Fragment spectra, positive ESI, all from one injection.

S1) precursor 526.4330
dominant	89.060
major	133.086
minor	57.070 [C4H9+] 71.086 [C5H11+] 85.101 [C6H13+] 87.044 [C4H7O2+] 99.044 [C5H7O2+] 177.113 211.133 [C12H19O3+] 327.201 [C14H31O8+]
trace	55.055 [C4H7+] 69.070 [C5H9+] 81.070 [C6H9+] 83.086 [C6H11+] 85.065 [C5H9O+] 90.063 93.070 [C7H9+] 95.086 [C7H11+] 97.101 [C7H13+] 101.060 [C5H9O2+] 107.086 [C8H11+] 109.101 [C8H13+] 113.060 [C6H9O2+] 119.085 [C9H11+] 121.101 [C9H13+] 125.096 135.117 [C10H15+] 147.117 [C11H15+] 149.096 [C10H13O+] 151.112 [C10H15O+] 175.112 [C12H15O+] 193.122 [C12H17O2+] 195.138 [C12H19O2+] 209.118 [C12H17O3+] 447.348 509.406 [C27H57O8+ loss of NH3]
Result: C27H60NO8+; most likely C27H56O8 as [M+NH4]+. No structure assigned. Class: Organooxygen compounds. Elutes at 295 s.
Chance of each structure for C27H56O8 [M+NH4]+: CCCCCCCCCCCCCOCCOCCOCCOCCOCCOCCOCCO (0.30) | CC(C)CCCCCCCCCCOCCOCCOCCOCCOCCOCCOCCO (0.06) | something else (0.64)

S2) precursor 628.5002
dominant	89.060 [C4H9O2+]
major	57.070 [C4H9+] 71.086 [C5H11+] 133.086 [C6H13O3+]
minor	85.101 [C6H13+] 177.112 [C8H17O4+]
trace	73.065 [C4H9O+] 87.044 [C4H7O2+] 117.091 [C6H13O2+]
Result: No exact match. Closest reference: Polidocanol, CCCCCCCCCCCCOCCOCCOCCOCCOCCOCCOCCOCCOCCO ([M+NH4]+ 600.4681), shifted by +28.0313 (+C2H4). Formula C32H66O10, [M+NH4]+. Reads as C2H4 more (chain two carbons longer, or two methyls). Elutes at 295 s.

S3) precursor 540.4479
dominant	89.060
major	57.070 [C4H9+] 71.086 [C5H11+] 133.086
minor	85.101 [C6H13+] 177.112 327.201 [C14H31O8+]
trace	73.065 [C4H9O+] 87.044 [C4H7O2+] 117.091 [C6H13O2+] 523.420 [C28H59O8+ loss of NH3]
Result: C28H62NO8+; most likely C28H58O8 as [M+NH4]+. No structure assigned. Class: Organooxygen compounds. Elutes at 297 s.
Chance of each structure for C28H58O8 [M+NH4]+: CCCCCCCCCCCCCCOCCOCCOCCOCCOCCOCCOCCO (0.48) | something else (0.52)

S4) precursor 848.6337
dominant	89.060 [C4H9O2+]
major	133.086 [C6H13O3+]
minor	57.070 [C4H9+] 71.086 [C5H11+] 73.065 [C4H9O+] 85.101 [C6H13+] 87.044 [C4H7O2+] 117.091 [C6H13O2+] 177.112 [C8H17O4+]
trace	69.070 [C5H9+] 97.101 [C7H13+] 447.347 [C28H47O4+]
Result: C42H90NO15+; most likely C42H86O15 as [M+NH4]+. No structure assigned. Class: Organooxygen compounds. Elutes at 298 s.
Chance of each structure for C42H86O15 [M+NH4]+: CCCCCCCCCCCCCCOCCOCCOCCOCCOCCOCCOCCOCCOCCOCCOCCOCCOCCOCCO (0.30) | something else (0.70)

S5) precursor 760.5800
dominant	89.060 [C4H9O2+]
major	71.086 [C5H11+] 133.086 [C6H13O3+]
minor	57.070 [C4H9+] 59.050 [C3H7O+] 81.070 [C6H9+] 85.101 [C6H13+] 87.044 [C4H7O2+] 125.096
trace	55.055 [C4H7+] 69.070 [C5H9+] 83.086 [C6H11+] 93.070 [C7H9+] 95.049 [C6H7O+] 95.086 [C7H11+] 97.101 [C7H13+] 101.070 109.101 [C8H13+] 111.080 [C7H11O+] 113.060 [C6H9O2+] 117.091 [C6H13O2+] 119.085 [C9H11+] 121.102 [C9H13+] 127.112 [C8H15O+] 131.085 [C10H11+] 149.134 151.075 [C9H11O2+] 161.132 [C12H17+] 177.112 [C8H17O4+] 191.069 [C11H11O3+] 214.826 447.343 531.526
Result: C38H82NO13+; most likely C38H78O13 as [M+NH4]+. No structure assigned. Class: Organooxygen compounds. Elutes at 303 s.
Chance of each structure for C38H78O13 [M+NH4]+: CCCCCCCCCCCCCCOCCOCCOCCOCCOCCOCCOCCOCCOCCOCCOCCOCCO (0.52) | something else (0.48)

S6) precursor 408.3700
dominant	57.070 [C4H9+] 59.050 [C3H7O+] 103.075 [C5H11O2+]
major	71.086 [C5H11+] 85.101 [C6H13+] 89.060 209.138 [C9H21O5+]
minor	81.070 [C6H9+] 133.086 142.939 147.102 [C7H15O3+] 156.139 [C9H18NO+] 367.190 391.346
trace	69.070 [C5H9+] 83.086 [C6H11+] 87.044 [C4H7O2+] 93.070 [C7H9+] 95.086 [C7H11+] 97.101 [C7H13+] 99.117 [C7H15+] 104.079 109.101 [C8H13+] 111.117 [C8H15+] 121.101 [C9H13+] 159.117 [C12H15+] 163.097 [C7H15O4+] 165.112 [C7H17O4+] 177.113 195.123 [C8H19O5+] 210.142 257.043 355.301 373.311 408.367 [precursor]
Result: Composition C22H50NO5+; not identified further. Class: Organooxygen compounds. Elutes at 311 s.

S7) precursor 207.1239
dominant	165.114 [C8H13N4+ loss of C2H2O]
minor	83.061 [C4H7N2+] 124.087 [C6H10N3+ loss of C4H5NO] 148.087 [C8H10N3+ loss of C2H5NO] 166.098 [C8H12N3O+ loss of C2H3N] 207.125 [precursor]
trace	115.964 149.071 [C8H9N2O+ loss of C2H6N2] 166.117
Result: C10H15N4O+; most likely C10H14N4O as [M+H]+. No structure assigned. Elutes at 343 s.

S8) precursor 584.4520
dominant	149.096 [C10H13O+] 167.106 [C10H15O2+] 195.102 [C11H15O3+] 293.174 [C17H25O4+]
major	57.070 [C4H9+] 89.060 99.044 [C5H7O2+] 111.080 [C7H11O+] 275.164 [C17H23O3+]
minor	59.050 [C3H7O+] 71.086 [C5H11+] 81.070 [C6H9+] 83.049 [C5H7O+] 85.101 [C6H13+] 107.085 [C8H11+] 137.096 [C9H13O+] 139.075 [C8H11O2+] 139.111 [C9H15O+] 153.091 [C9H13O2+] 294.177 549.414 [C33H57O6+ loss of H2O + NH3]
trace	55.055 [C4H7+] 95.086 [C7H11+] 109.065 [C7H9O+] 109.101 [C8H13+] 119.086 [C9H11+] 121.102 [C9H13+] 125.060 [C7H9O2+] 125.097 133.086 133.102 [C10H13+] 155.107 [C9H15O2+] 213.113 [C11H17O4+] 233.154 [C15H21O2+] 283.282 447.346
Result: Best ion formula, uncertain: C33H62NO7+. Elutes at 351 s.

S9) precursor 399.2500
dominant	57.070 [C4H9+] 199.073 [C6H16O5P+]
major	101.096 [C6H13O+] 299.161 [C12H28O6P+]
minor	55.055 [C4H7+] 83.086 [C6H11+] 98.984 [H4O4P+]
trace	59.050 [C3H7O+] 73.029 [C3H5O2+] 143.010 [C2H8O5P+] 225.088 [C8H18O5P+] 300.163 383.919
Result: C18H39O7P, seen as [M+H]+; assigned to Tri(butoxyethyl)phosphate, CCCCOCCOP(=O)(OCCOCCCC)OCCOCCCC. Class: Organic phosphoric acids and derivatives. Elutes at 357 s.
Chance of each structure for C18H39O7P [M+H]+: Tri(butoxyethyl)phosphate, CCCCOCCOP(=O)(OCCOCCCC)OCCOCCCC (0.97) | something else (0.03)

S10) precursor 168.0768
dominant	150.066 [C7H8N3O+ loss of H2O] 168.077 [precursor]
major	125.082 126.066 [C5H8N3O+ loss of C2H2O]
minor	85.040 [C3H5N2O+ loss of C4H5NO] 127.061
trace	59.061 [C2H7N2+] 84.946 102.956 116.972 124.087 [C6H10N3+ loss of CO2] 125.071 [C6H9N2O+ loss of HNCO] 125.091 125.972 127.050 [C5H7N2O2+ loss of C2H3N] 127.968 151.071
Result: C7H10N3O2+; most likely C7H9N3O2 as [M+H]+. No structure assigned. Elutes at 363 s.
Chance of each structure for C7H9N3O2 [M+H]+: N-(6-methoxypyrimidin-4-yl)acetamide, COc1cc(NC(C)=O)ncn1 (0.06) | CC(=O)c1c(N)nc(C)[nH]c1=O (in silico) (0.04) | N-(2-methyl-6-oxo-1H-pyrimidin-4-yl)acetamide, CC(=O)Nc1cc(=O)[nH]c(C)n1 (in silico) (0.03) | something else (0.87)

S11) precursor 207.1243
dominant	165.114 [C8H13N4+ loss of C2H2O]
minor	83.061 [C4H7N2+] 115.964 124.087 [C6H10N3+ loss of C4H5NO] 148.087 [C8H10N3+ loss of C2H5NO] 149.071 [C8H9N2O+ loss of C2H6N2] 166.098 [C8H12N3O+ loss of C2H3N] 207.125 [precursor]
trace	133.975 165.077 [C7H9N4O+ loss of C3H6] 166.117
Result: Composition C10H15N4O+; not identified further. Elutes at 380 s.

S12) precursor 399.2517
dominant	57.070 [C4H9+] 199.073 [C6H16O5P+]
major	55.055 [C4H7+] 101.096 [C6H13O+]
minor	73.029 [C3H5O2+] 83.086 [C6H11+] 98.984 [H4O4P+] 143.011 [C2H8O5P+] 299.161 [C12H28O6P+]
trace	59.050 [C3H7O+] 89.060 [C4H9O2+] 101.852 132.101 361.719
Result: C18H39O7P, seen as [M+H]+; assigned to Tri(butoxyethyl)phosphate, CCCCOCCOP(=O)(OCCOCCCC)OCCOCCCC. Class: Organic phosphoric acids and derivatives. Elutes at 383 s.
Chance of each structure for C18H39O7P [M+H]+: Tri(butoxyethyl)phosphate, CCCCOCCOP(=O)(OCCOCCCC)OCCOCCCC (0.96) | something else (0.04)

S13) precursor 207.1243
dominant	165.114 [C8H13N4+ loss of C2H2O]
minor	83.061 [C4H7N2+] 124.087 [C6H10N3+ loss of C4H5NO] 148.087 [C8H10N3+ loss of C2H5NO] 166.098 [C8H12N3O+ loss of C2H3N] 207.125 [precursor]
trace	81.043 115.964 125.071 [C6H9N2O+ loss of C4H6N2] 149.071 [C8H9N2O+ loss of C2H6N2] 150.066 [C7H8N3O+ loss of C3H7N] 166.117 190.098 [C10H12N3O+ loss of NH3]
Result: Composition C10H15N4O+; not identified further. Elutes at 401 s.

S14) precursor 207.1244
dominant	165.114 [C8H13N4+ loss of C2H2O]
major	166.098 [C8H12N3O+ loss of C2H3N]
minor	83.061 [C4H7N2+] 124.087 [C6H10N3+ loss of C4H5NO] 148.087 [C8H10N3+ loss of C2H5NO] 207.125 [precursor]
trace	81.043 115.964 149.071 [C8H9N2O+ loss of C2H6N2] 150.066 [C7H8N3O+ loss of C3H7N] 166.117 190.097 [C10H12N3O+ loss of NH3]
Result: Composition C10H15N4O+; not identified further. Elutes at 412 s.

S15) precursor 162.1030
dominant	162.103 [precursor]
minor	105.034 122.071 [C6H8N3+ loss of C3H4]
trace	62.982 90.977 94.065 [C6H8N+ loss of C3H4N2] 95.060 [C5H7N2+ loss of C4H5N] 121.016 121.076 [C7H9N2+ loss of C2H3N] 122.084 [C7H10N2+•] 123.079 123.087 135.091 [C8H11N2+ loss of HCN] 136.087 [C7H10N3+ loss of C2H2] 139.027 140.082 145.076 [C9H9N2+ loss of NH3] 146.071 [C8H8N3+ loss of CH4] 147.079
Result: Composition C9H12N3+; not identified further. Elutes at 413 s.

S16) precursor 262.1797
dominant	262.180 [precursor]
minor	58.066 [C3H8N+]
trace	57.070 [C4H9+] 59.061 64.977 90.977 176.990 189.091 [C12H13O2+ loss of C4H11N] 205.122 [C13H17O2+ loss of C3H7N] 231.898 245.155 [C16H21O2+ loss of NH3]
Result: Composition C16H24NO2+; not identified further. Elutes at 419 s.

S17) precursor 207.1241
dominant	165.114 [C8H13N4+ loss of C2H2O]
major	166.098 [C8H12N3O+ loss of C2H3N] 207.125 [precursor]
minor	83.061 [C4H7N2+] 124.087 [C6H10N3+ loss of C4H5NO] 148.087 [C8H10N3+ loss of C2H5NO] 190.098 [C10H12N3O+ loss of NH3]
trace	81.042 125.071 [C6H9N2O+ loss of C4H6N2] 149.071 [C8H9N2O+ loss of C2H6N2] 150.066 [C7H8N3O+ loss of C3H7N] 166.117 167.081
Result: Composition C10H15N4O+; not identified further. Elutes at 423 s.

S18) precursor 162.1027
dominant	162.103 [precursor]
minor	105.034 122.071 [C6H8N3+ loss of C3H4]
trace	80.050 [C5H6N+ loss of C4H6N2] 90.977 94.065 [C6H8N+ loss of C3H4N2] 95.060 [C5H7N2+ loss of C4H5N] 119.061 [C7H7N2+ loss of C2H5N] 121.016 121.076 [C7H9N2+ loss of C2H3N] 121.089 122.084 [C7H10N2+•] 122.096 [C8H12N+ loss of CN2] 123.079 135.091 [C8H11N2+ loss of HCN] 136.087 [C7H10N3+ loss of C2H2] 139.027 140.082 144.055 145.076 [C9H9N2+ loss of NH3] 146.071 [C8H8N3+ loss of CH4] 146.096 147.079 [C8H9N3+•]
Result: Composition C9H12N3+; not identified further. Elutes at 425 s.

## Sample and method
Organism or sample type: Homo sapiens
Mass spectrometer: Q Exactive
Material: arm skin swab
Extract: ethanol-water (9:1)
Method: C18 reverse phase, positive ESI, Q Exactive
Time: day 7
MassIVE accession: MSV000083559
